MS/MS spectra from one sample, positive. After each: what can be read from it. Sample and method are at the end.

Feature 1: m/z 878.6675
184.0739 [3]
673.6483 [10] [C45H85O3+]
695.6299 [5] [C47H83O3+]
737.6429 [100] [C49H85O4+]
819.6185 [75] [C48H86NO7P+•]
ID: Fragments are those of a phosphatidylethanolamine. Mass fits PE 46:5, C51H92NO8P, as [M+H]+. RT = 8.5 min

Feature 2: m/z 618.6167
88.1105 [2]
250.2517 [11] [C17H32N+]
252.2672 [3] [C17H34N+]
264.2671 [15] [C18H34N+]
268.2628 [3] [C17H34NO+]
282.2746 [2]
588.6166 [2]
600.6091 [14] [C41H78NO+ loss of H2O]
601.5018 [2]
618.6182 [100] [C41H80NO2+ precursor]
ID: Ion formula C41H80NO2+; adduct and structure open. Likely class: Sphingolipids. RT = 8.7 min

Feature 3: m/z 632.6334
252.2689 [7] [C17H34N+]
264.2682 [49] [C18H34N+]
282.2798 [12] [C18H36NO+]
368.3898 [3] [C24H50NO+]
602.6226 [6] [C41H80NO+ loss of CH2O]
614.6231 [21] [C42H80NO+ loss of H2O]
632.6326 [100] [C42H82NO2+ precursor]
ID: Ion formula C42H82NO2+; adduct and structure open. Likely class: Sphingolipids. RT = 8.8 min

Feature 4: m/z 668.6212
313.2750 [6] [C19H37O3+]
339.2895 [9] [C21H39O3+]
341.3059 [6] [C21H41O3+]
367.3205 [6] [C23H43O3+]
369.3366 [14] [C23H45O3+]
395.3531 [8] [C25H47O3+]
633.5811 [100] [C41H77O4+ loss of H2O + NH3]
651.5911 [5] [C41H79O5+ loss of NH3]
668.6187 [52] [C41H82NO5+ precursor]
ID: Ion C41H82NO5+, likely [M+NH4]+ of C41H78O5; structure open. Likely class: Glycerolipids. RT = 8.8 min

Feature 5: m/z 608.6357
268.3011 [18] [C18H38N+]
286.3022 [2]
286.3221 [1]
340.3547 [7]
590.6235 [21] [C40H80NO+ loss of H2O]
608.6336 [100] [C40H82NO2+ precursor]
ID: Ion C40H82NO2+, likely [M+H]+ of C40H81NO2; structure open. Likely class: Fatty Acyls. RT = 8.9 min.
Structure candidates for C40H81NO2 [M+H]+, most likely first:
- N-[(2S,3R)-3-hydroxyoctadecan-2-yl]docosanamide, CCCCCCCCCCCCCCCCCCCCCC(=O)NC(C)C(O)CCCCCCCCCCCCCCC (30%)
- CCCCCCCCCCCCCCCCCCCCCC(=O)NC(CO)CCCCCCCCCCCCCCCC (in silico) (5%)
- other (65%)

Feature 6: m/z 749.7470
264.2672 [16] [C18H34N+]
433.3575 [3]
602.6229 [6] [C41H80NO+]
614.6230 [11]
632.6326 [100] [C42H82NO2+]
650.6458 [32] [C42H84NO3+ loss of C6H13N]
658.6514 [5]
749.7502 [41] [C48H97N2O3+ precursor]
ID: [M+NH4]+ of Cer 48:2;O2, C48H93NO3. RT = 8.9 min

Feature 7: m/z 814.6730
313.2743 [4] [C19H37O3+]
339.2904 [17] [C21H39O3+]
367.3211 [1] [C23H43O3+]
423.3853 [1]
462.3001 [2] [C23H45NO6P+]
476.3870 [13] [C26H55NO4P+]
502.4033 [4] [C28H57NO4P+]
629.5517 [4]
673.6506 [10] [C45H85O3+]
814.6692 [100] [C47H93NO7P+ precursor]
ID: Ion formula C47H93NO7P+; adduct and structure open. Likely class: Glycerophospholipids. RT = 9.0 min

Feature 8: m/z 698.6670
285.2411 [5] [C17H33O3+]
313.2723 [15] [C19H37O3+]
425.3978 [19] [C27H53O3+]
453.4286 [6] [C29H57O3+]
663.6262 [100] [C43H83O4+ loss of H2O + NH3]
681.6417 [4]
698.6638 [36] [C43H88NO5+ precursor]
ID: Best ion formula, uncertain: C43H88NO5+. RT = 9.6 min

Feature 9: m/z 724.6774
313.2741 [10] [C19H37O3+]
339.2880 [13] [C21H39O3+]
425.3977 [19] [C27H53O3+]
451.4141 [13] [C29H55O3+]
689.6418 [100] [C45H85O4+ loss of H2O + NH3]
707.6431 [7]
724.6826 [61] [C45H90NO5+ precursor]
ID: Ion C45H90NO5+, likely [M+NH4]+ of C45H86O5; structure open. Likely class: Glycerolipids. RT = 9.6 min

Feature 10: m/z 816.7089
495.4416 [12] [C31H59O4+]
519.4398 [2] [C33H59O4+]
543.4429 [4] [C35H59O4+]
545.4580 [5] [C35H61O4+]
547.4729 [9] [C35H63O4+]
549.4874 [12] [C35H65O4+]
571.4749 [6] [C37H63O4+]
599.5002 [3] [C39H67O4+]
799.6840 [4] [C51H91O6+ loss of NH3]
816.7054 [100] [C51H94NO6+ precursor]
ID: Lipid: TG 48:4 (C51H90O6, [M+NH4]+). Only the total of carbons and double bonds is known. RT = 9.7 min

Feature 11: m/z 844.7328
521.4561 [4] [C33H61O4+]
545.4554 [4] [C35H61O4+]
547.4704 [22] [C35H63O4+]
549.4902 [3] [C35H65O4+]
573.4869 [20] [C37H65O4+]
575.5024 [2] [C37H67O4+]
599.5027 [10] [C39H67O4+]
601.5173 [2] [C39H69O4+]
827.7035 [10]
844.7353 [100] [C53H98NO6+ precursor]
ID: Ion formula C53H98NO6+; adduct and structure open. Likely class: Glycerolipids. RT = 9.9 min

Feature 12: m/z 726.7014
425.4089 [3]
453.4276 [100] [C29H57O3+]
481.4608 [17] [C31H61O3+]
551.4967 [8]
551.5139 [9]
709.6714 [19] [C45H89O5+ loss of NH3]
726.6970 [43] [C45H92NO5+ precursor]
ID: Best ion formula, uncertain: C45H92NO5+. RT = 10.2 min

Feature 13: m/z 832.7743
509.4919 [7] [C33H65O3+]
535.5092 [11] [C35H67O3+]
537.5218 [17] [C35H69O3+]
559.5068 [32] [C37H67O3+]
561.5232 [24] [C37H69O3+]
563.5383 [30] [C37H71O3+]
573.4835 [8]
587.5355 [10] [C39H71O3+]
815.7473 [13] [C53H99O5+ loss of NH3]
832.7712 [100] [C53H102NO5+ precursor]
ID: Best ion formula, uncertain: C53H102NO5+. RT = 10.5 min

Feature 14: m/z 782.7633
481.4586 [6] [C31H61O3+]
495.4410 [5]
509.4922 [100] [C33H65O3+]
523.4707 [17]
537.5223 [76] [C35H69O3+]
565.5486 [5]
765.7322 [21] [C49H97O5+ loss of NH3]
782.7564 [60] [C49H100NO5+ precursor]
ID: Ion C49H100NO5+, likely [M+NH4]+ of C49H96O5; structure open. Likely class: Glycerolipids. RT = 10.7 min

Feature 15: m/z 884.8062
537.5234 [59] [C35H69O3+]
563.5391 [76] [C37H71O3+]
585.5251 [13] [C39H69O3+]
599.5029 [21] [C39H67O4+]
601.5201 [100] [C39H69O4+]
611.5382 [41] [C41H71O3+]
613.5527 [11] [C41H73O3+]
625.5192 [16]
627.5328 [93] [C41H71O4+]
867.7758 [68] [C57H103O5+ loss of NH3]
ID: Ion C57H106NO5+, likely [M+NH4]+ of C57H102O5; structure open. Likely class: Glycerolipids. RT = 10.7 min

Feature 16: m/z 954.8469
579.5312 [4] [C37H71O4+]
605.5481 [5] [C39H73O4+]
607.5634 [4] [C39H75O4+]
631.5659 [2] [C41H75O4+]
633.5804 [5] [C41H77O4+]
653.5481 [13] [C43H73O4+]
655.5632 [6] [C43H75O4+]
681.5797 [5] [C45H77O4+]
937.8193 [11] [C61H109O6+ loss of NH3]
954.8445 [100] [C61H112NO6+ precursor]
ID: Lipid: TG 58:5 (C61H108O6, [M+NH4]+). Sum composition; the individual chains are not resolved. RT = 10.7 min

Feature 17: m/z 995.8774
59.0637 [3]
910.7886 [38] [C58H104NO6+ loss of C5H11N]
913.7531 [1]
935.7450 [1]
935.7947 [2]
937.8123 [1]
959.7444 [2]
995.8675 [100] [C63H115N2O6+ precursor]
ID: Ion formula C63H115N2O6+; adduct and structure open. Another ion of the same compound would help confirm this. RT = 10.7 min

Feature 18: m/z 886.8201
535.5066 [6] [C35H67O3+]
537.5228 [45] [C35H69O3+]
563.5394 [18] [C37H71O3+]
587.5392 [7] [C39H71O3+]
603.5330 [17] [C39H71O4+]
613.5536 [35] [C41H73O3+]
615.5685 [9] [C41H75O3+]
627.5336 [12]
869.7914 [33] [C57H105O5+ loss of NH3]
886.8190 [100] [C57H108NO5+ precursor]
ID: Best ion formula, uncertain: C57H108NO5+. RT = 10.8 min

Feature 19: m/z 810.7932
509.4896 [3]
523.4703 [5]
537.5220 [100] [C35H69O3+]
551.5018 [11]
565.5527 [23] [C37H73O3+]
793.7600 [14] [C51H101O5+ loss of NH3]
810.7881 [39] [C51H104NO5+ precursor]
ID: Best ion formula, uncertain: C51H104NO5+. RT = 10.9 min

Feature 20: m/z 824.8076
523.5134 [5]
537.4846 [5]
537.5233 [22] [C35H69O3+]
551.5400 [100] [C36H71O3+]
565.5557 [30] [C37H73O3+]
579.5657 [10]
807.7708 [14]
824.8011 [68] [C52H106NO5+ precursor]
ID: Best ion formula, uncertain: C52H106NO5+. RT = 11.0 min

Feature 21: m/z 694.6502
369.3495 [66] [C27H45+]
579.5300 [100]
694.6477 [23] [C47H84NO2+ precursor]
ID: Lipid: CE 20:2 (C47H80O2, [M+NH4]+). Double-bond position and branching are not determined. RT = 11.0 min

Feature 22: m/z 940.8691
565.5545 [9] [C37H73O3+]
591.5688 [23] [C39H75O3+]
593.5842 [8] [C39H77O3+]
619.6008 [6] [C41H79O3+]
639.5703 [6] [C43H75O3+]
641.5856 [11] [C43H77O3+]
653.5468 [6]
667.6005 [10] [C45H79O3+]
923.8384 [33] [C61H111O5+ loss of NH3]
940.8644 [100] [C61H114NO5+ precursor]
ID: Best ion formula, uncertain: C61H114NO5+. RT = 11.1 min

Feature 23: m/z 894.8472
579.5329 [29] [C37H71O4+]
607.5648 [56] [C39H75O4+]
894.8455 [100] [C56H112NO6+ precursor]
ID: Ion C56H112NO6+, likely [M+NH4]+ of C56H108O6; structure open. Likely class: Glycerolipids. RT = 11.1 min

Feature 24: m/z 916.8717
565.5555 [20] [C37H73O3+]
591.5704 [9] [C39H75O3+]
615.5714 [8] [C41H75O3+]
617.5869 [12] [C41H77O3+]
619.6024 [11] [C41H79O3+]
643.6026 [38] [C43H79O3+]
645.6185 [22] [C43H81O3+]
671.6332 [7] [C45H83O3+]
899.8415 [20] [C59H111O5+ loss of NH3]
916.8668 [100] [C59H114NO5+ precursor]
ID: Ion C59H114NO5+, likely [M+NH4]+ of C59H110O5; structure open. Likely class: Glycerolipids. RT = 11.2 min

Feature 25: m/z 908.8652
495.4430 [3]
523.4734 [14] [C33H63O4+]
551.5037 [6] [C35H67O4+]
579.5370 [5] [C37H71O4+]
607.5643 [13] [C39H75O4+]
635.5972 [27] [C41H79O4+]
663.6284 [18] [C43H83O4+]
691.6605 [2] [C45H87O4+]
908.8643 [100] [C57H114NO6+ precursor]
ID: Level 3: TG 54:0 | C57H110O6 | [M+NH4]+. RT = 11.2 min

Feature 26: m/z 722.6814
369.3518 [100] [C27H45+]
722.6788 [46] [C49H88NO2+ precursor]
ID: CE 22:2, C49H84O2, [M+NH4]+; cholesteryl ester by its class-specific fragments. The chain is known only by its carbons and double bonds. RT = 11.3 min

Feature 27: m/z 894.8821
523.4725 [7]
551.5018 [5]
593.5821 [5]
621.6163 [100] [C41H81O3+]
649.6451 [35] [C43H85O3+]
877.8572 [13] [C57H113O5+ loss of NH3]
894.8840 [58] [C57H116NO5+ precursor]
ID: Best ion formula, uncertain: C57H116NO5+. RT = 11.7 min

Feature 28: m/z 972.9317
575.5018 [4] [C37H67O4+]
603.5325 [5] [C39H71O4+]
647.6321 [14] [C43H83O3+]
671.6275 [3]
673.6457 [25] [C45H85O3+]
675.6619 [19] [C45H87O3+]
699.6635 [55] [C47H87O3+]
701.6782 [12] [C47H89O3+]
955.9020 [16] [C63H119O5+ loss of NH3]
972.9260 [100] [C63H122NO5+ precursor]
ID: Best ion formula, uncertain: C63H122NO5+. Another ion of the same compound would help confirm this. RT = 11.7 min

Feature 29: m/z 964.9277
523.4697 [2]
551.5025 [20] [C35H67O4+]
579.5334 [5] [C37H71O4+]
663.6281 [6] [C43H83O4+]
691.6583 [41] [C45H87O4+]
719.6888 [4] [C47H91O4+]
964.9258 [100] [C61H122NO6+ precursor]
ID: Level 3: TG 58:0 | C61H118O6 | [M+NH4]+. RT = 11.8 min

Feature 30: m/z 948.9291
577.5185 [8]
579.5347 [4]
647.6318 [13] [C43H83O3+]
649.6485 [28] [C43H85O3+]
675.6646 [100] [C45H87O3+]
931.9034 [14] [C61H119O5+ loss of NH3]
948.9308 [62] [C61H122NO5+ precursor]
ID: Best ion formula, uncertain: C61H122NO5+. RT = 11.9 min

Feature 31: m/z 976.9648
563.5377 [6] [C37H71O3+]
577.5166 [5]
605.5494 [8]
649.6486 [19] [C43H85O3+]
675.6625 [13] [C45H87O3+]
677.6800 [33] [C45H89O3+]
703.6945 [100] [C47H91O3+]
731.7269 [4]
959.9346 [16] [C63H123O5+ loss of NH3]
976.9610 [99] [C63H126NO5+ precursor]
ID: Best ion formula, uncertain: C63H126NO5+. RT = 12.3 min

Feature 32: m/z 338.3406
69.0716 [1]
83.0865 [1] [C6H11+]
88.1130 [9] [C5H14N+]
135.1158 [2] [C10H15+]
149.1318 [2] [C11H17+]
296.1941 [2]
303.3025 [6] [C22H39+ loss of H2O + NH3]
321.1996 [3]
321.3148 [12] [C22H41O+ loss of NH3]
338.3410 [100] [C22H44NO+ precursor]
ID: Ion formula C22H44NO+; adduct and structure open. RT = 17.4 min

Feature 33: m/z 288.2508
88.1130 [24]
133.1010 [11] [C10H13+]
147.1167 [9] [C11H15+]
217.1939 [47] [C16H25+ loss of H9NO3]
235.2059 [48] [C16H27O+ loss of 2 H2O + NH3]
253.1797 [12]
253.2156 [94] [C16H29O2+ loss of H2O + NH3]
271.1892 [11]
271.2265 [100] [C16H31O3+ loss of NH3]
288.2510 [61] [C16H34NO3+ precursor]
ID: Ion formula C16H34NO3+; adduct and structure open. RT = 17.8 min

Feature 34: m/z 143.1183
59.0637 [58]
60.0461 [10]
71.0537 [2]
82.9991 [6]
84.0812 [38] [C5H10N+ loss of C2H5NO]
96.0809 [3]
101.1076 [73] [C5H13N2+ loss of C2H2O]
102.0918 [27] [C5H12NO+ loss of C2H3N]
125.0677 [4]
143.1174 [100] [C7H15N2O+ precursor]
ID: Ion formula C7H15N2O+; adduct and structure open. RT = 18.0 min

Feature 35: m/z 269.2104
84.0853 [10]
149.0907 [5]
149.1326 [10] [C11H17+]
165.0359 [5]
210.1702 [10]
223.2054 [10] [C15H27O+ loss of CH2O2]
227.1484 [8]
233.1853 [7]
251.2007 [38] [C16H27O2+ loss of H2O]
269.2114 [100] [C16H29O3+ precursor]
ID: Ion formula C16H29O3+; adduct and structure open. RT = 18.3 min

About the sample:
Source: Homo sapiens
Strain: GSC 8-11
Genotype: ACADM knockdown (shACADM4)
Material: cultured cells
Data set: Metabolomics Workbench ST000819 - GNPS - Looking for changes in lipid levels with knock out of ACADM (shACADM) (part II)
Tags: Metabolomics Workbench, ST000819, MS analysis
